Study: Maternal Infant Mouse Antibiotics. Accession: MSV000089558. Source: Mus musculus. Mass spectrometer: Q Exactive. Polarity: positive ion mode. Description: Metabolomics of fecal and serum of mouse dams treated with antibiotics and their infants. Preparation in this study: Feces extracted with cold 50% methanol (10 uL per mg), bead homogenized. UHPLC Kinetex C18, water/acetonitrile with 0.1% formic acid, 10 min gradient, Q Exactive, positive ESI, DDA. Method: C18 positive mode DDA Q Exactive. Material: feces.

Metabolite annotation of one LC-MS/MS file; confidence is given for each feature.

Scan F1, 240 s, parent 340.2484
# 30-100%
85.029 [C4H5O2+],95.086 [C7H11+],340.249 [precursor]
# 10-30%
60.081 [C3H10N+],67.055 [C5H7+],81.070 [C6H9+],107.086 [C8H11+],109.101 [C8H13+],121.101 [C9H13+],123.081 [C8H11O+]
Ion formula probably C19H34NO4+. This ion alone may not settle the call. (p = 0.70)

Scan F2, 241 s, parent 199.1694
# 30-100%
81.070 [C6H9+],83.086 [C6H11+],95.086 [C7H11+],109.101 [C8H13+ (C4H10O2 lost)],123.117 [C9H15+ (C3H8O2 lost)],199.169 [precursor]
# 10-30%
57.070 [C4H9+],67.055 [C5H7+],121.101 [C9H13+ (C3H10O2 lost)],163.148 [C12H19+ (2 H2O lost)]
Ion formula C12H23O2+; adduct and structure open. (p = 1.00)

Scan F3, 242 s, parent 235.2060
# 30-100%
235.206 [precursor]
# 0-10%
81.070 [C6H9+],95.086 [C7H11+],107.086 [C8H11+],109.101 [C8H13+],113.060,121.101 [C9H13+],123.081 [C8H11O+],153.102,177.164 [C13H21+ (C3H6O lost)]
Ion formula probably C16H27O+. (p = 0.77)

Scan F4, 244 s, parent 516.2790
# 30-100%
123.044 [C7H7O2+],305.212 [C19H29O3+],323.222 [C19H31O4+]
# 10-30%
147.044 [C9H7O2+],306.215
# 0-10%
95.086 [C7H11+],124.048,163.076 [C10H11O2+],324.225,329.211
C25H42NO10+; most likely C25H38O10 as [M+NH4]+. No structure assigned. (p = 0.95)

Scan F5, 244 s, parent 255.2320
# 30-100%
69.070 [C5H9+],81.070 [C6H9+],83.086 [C6H11+],95.086 [C7H11+],107.086 [C8H11+],109.101 [C8H13+],121.101 [C9H13+],195.138,237.185,238.253
Ion formula C16H31O2+; adduct and structure open. (p = 1.00)
